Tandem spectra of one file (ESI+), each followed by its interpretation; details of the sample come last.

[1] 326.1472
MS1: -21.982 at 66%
70.065|1.00 <C4H8N+>,72.081|0.08 <C4H10N+>,84.045|0.03,84.081|0.13 <C5H10N+>,
86.097|0.10 <C5H12N+>,105.070|0.03,116.071|0.09 <C5H10NO2+>,129.956|0.03,
167.118|0.04,183.149|0.15 <C10H19N2O+ (C3H6KNO3 lost)>,213.123|0.11 <C10H17N2O3+ (C3H8KNO lost)>,229.153|0.05,
246.947|0.03,301.293|0.03
-> C13H25KN3O4+; most likely C13H25N3O4 as [M+K]+. No structure assigned. This ion alone may not settle the call. Confidence 0.92. Retention 4.8 min. Energy setting: 50.

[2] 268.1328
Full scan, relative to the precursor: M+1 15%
79.054|0.12 <C6H7+ (C11H11NO2 lost)>,91.054|0.20 <C7H7+ (C10H11NO2 lost)>,103.054|0.30 <C8H7+ (C9H11NO2 lost)>,105.070|0.17 <C8H9+ (C9H9NO2 lost)>,
106.065|0.08 <C7H8N+ (C10H10O2 lost)>,107.049|0.07 <C7H7O+ (C10H11NO lost)>,118.065|0.10 <C8H8N+ (C9H10O2 lost)>,119.073|0.33 <C8H9N+•>,
120.081|0.47 <C8H10N+ (C9H8O2 lost)>,130.065|1.00 <C9H8N+ (C8H10O2 lost)>,131.073|0.27 <C9H9N+•>,205.101|0.09 <C16H13+ (CH5NO2 lost)>,
222.128|0.30 <C16H16N+ (CH2O2 lost)>,268.133|0.11 <C17H18NO2+ (precursor)>
-> Ion formula C17H18NO2+; adduct and structure open. Class: Carboxylic acids and derivatives. Confidence 1.00. Retention 4.9 min. Energy setting: 50.
Candidates, with the chance of each: 17% O=C(O)C(Cc1ccccc1)NCC(O)c1ccccc1 as [M+H-H2O]+ (in silico); 9% 2-(1,3-dihydroisoindol-2-yl)-3-phenylpropanoic acid, O=C(O)C(Cc1ccccc1)N1Cc2ccccc2C1 as [M+H]+; 74% none of these

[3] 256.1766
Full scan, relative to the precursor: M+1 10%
60.056|0.05,70.065|0.06 <C4H8N+ (C7H14N4O2 lost)>,71.049|0.05 <C4H7O+ (C7H15N5O lost)>,72.081|0.11 <C4H10N+ (C7H12N4O2 lost)>,
98.060|0.31 <C5H8NO+ (C6H14N4O lost)>,99.092|0.05 <C5H11N2+ (C6H11N3O2 lost)>,124.112|0.08 <C8H14N+ (C3H8N4O2 lost)>,127.086|0.08 <C6H11N2O+ (C5H11N3O lost)>,
152.107|0.11 <C9H14NO+ (C2H8N4O lost)>,168.149|0.03,169.133|0.41 <C9H17N2O+ (C2H5N3O lost)>,197.128|1.00 <C10H17N2O2+ (CH5N3 lost)>,
239.150|0.11 <C11H19N4O2+ (NH3 lost)>,256.177|0.44 <C11H22N5O2+ (precursor)>
-> Ion formula C11H22N5O2+; adduct and structure open. Class: Carboxylic acids and derivatives. Confidence 0.99. Retention 4.9 min. Energy setting: 50.

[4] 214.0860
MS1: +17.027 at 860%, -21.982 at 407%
70.065|0.05,130.065|0.05 <C9H8N+ (C4H4O2 lost)>,141.070|0.02,144.081|0.04,
154.065|0.42 <C11H8N+ (C2H4O2 lost)>,155.073|0.04,167.073|0.20 <C12H9N+•>,168.081|1.00 <C12H10N+ (CH2O2 lost)>,
169.089|0.08,170.096|0.04,172.075|0.06 <C11H10NO+ (C2H2O lost)>,196.076|0.07 <C13H10NO+ (H2O lost)>,
197.130|0.03,214.086|0.08 <C13H12NO2+ (precursor)>
-> C13H12NO2+; most likely C13H11NO2 as [M+H]+. No structure assigned. Confidence 0.94. Retention 4.9 min. Energy setting: 50.
Candidates for C13H11NO2 [M+H]+, with the chance of each: 7% 5-(1H-indol-3-yl)penta-2,4-dienoic acid, O=C(O)C=CC=Cc1c[nH]c2ccccc12; 5% 2-(3H-pyrrolo[1,2-a]indol-3-yl)acetic acid, O=C(O)CC1C=Cn2c1cc1ccccc12; 88% none of these

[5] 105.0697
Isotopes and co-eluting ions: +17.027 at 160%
42.034|0.02,77.038|0.11 <C6H5+ (C2H4 lost)>,79.054|0.23 <C6H7+ (C2H2 lost)>,95.049|0.05,
98.114|0.01,103.054|0.18,105.070|1.00 <C8H9+ (precursor)>
-> Ion formula C8H9+; adduct and structure open. Possibly formed in the source. Confidence 1.00. Retention 4.9 min. Energy setting: 50.

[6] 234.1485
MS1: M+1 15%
69.070|0.10 <C5H9+ (C9H11NO2 lost)>,79.054|0.06 <C6H7+ (C8H13NO2 lost)>,86.096|0.15 <C5H12N+ (C9H8O2 lost)>,91.054|0.11 <C7H7+ (C7H13NO2 lost)>,
103.054|0.15 <C8H7+ (C6H13NO2 lost)>,105.070|1.00 <C8H9+ (C6H11NO2 lost)>,118.065|0.06 <C8H8N+ (C6H12O2 lost)>,119.073|0.24 <C8H9N+•>,
120.081|0.28 <C8H10N+ (C6H10O2 lost)>,129.070|0.10 <C10H9+ (C4H11NO2 lost)>,132.081|0.36 <C9H10N+ (C5H10O2 lost)>,146.096|0.09 <C10H12N+ (C4H8O2 lost)>,
188.143|0.50 <C13H18N+ (CH2O2 lost)>,234.149|0.14 <C14H20NO2+ (precursor)>
-> Ion formula C14H20NO2+; adduct and structure open. Confidence 1.00. Retention 4.9 min. Energy setting: 50.

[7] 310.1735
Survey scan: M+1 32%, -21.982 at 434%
70.065|0.13 <C4H8N+>,98.022|0.16 <C2H5NNaO2+>,197.090|0.50 <C7H14N2NaO3+ (C6H11NO lost)>,211.105|1.00 <C8H16N2NaO3+ (C5H9NO lost)>,
310.174|0.77 <C13H25N3NaO4+ (precursor)>
-> C13H25N3NaO4+; most likely C13H25N3O4 as [M+Na]+. No structure assigned. Confidence 0.99. Retention 4.9 min. Energy setting: 50.
Candidates for C13H25N3O4 [M+Na]+, with the chance of each: 5% Val-Gly-Ile, CCC(C)C(NC(=O)CNC(=O)C(N)C(C)C)C(=O)O; 4% Val-Gly-Leu, CC(C)CC(NC(=O)CNC(=O)C(N)C(C)C)C(=O)O; 4% Ile-Gly-Val, CCC(C)C(N)C(=O)NCC(=O)NC(C(=O)O)C(C)C; 87% none of these

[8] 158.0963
41.038|0.09 <C3H5+ (C8H7N lost)>,43.054|0.11 <C3H7+ (C8H5N lost)>,44.049|0.16 <C2H6N+ (C9H6 lost)>,56.049|0.78 <C3H6N+ (C8H6 lost)>,
69.070|0.13 <C5H9+ (C6H3N lost)>,70.065|0.19 <C4H8N+ (C7H4 lost)>,71.085|0.11,86.096|0.06,
102.055|0.09,112.112|0.74,117.057|0.07,130.065|0.12 <C9H8N+ (C2H4 lost)>,
143.073|1.00 <C10H9N+•>,158.097|0.91 <C11H12N+ (precursor)>
-> Ion formula C11H12N+; adduct and structure open. Possibly formed in the source. Confidence 1.00. Retention 4.9 min. Energy setting: 50.

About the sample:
Organism or sample type: Escherichia coli
Mass spectrometer: Thermo Orbitrap Exploris 240
Time: 4 h
Strain: clinical isolate
Dose: 4x MIC
Material: culture supernatant
Study: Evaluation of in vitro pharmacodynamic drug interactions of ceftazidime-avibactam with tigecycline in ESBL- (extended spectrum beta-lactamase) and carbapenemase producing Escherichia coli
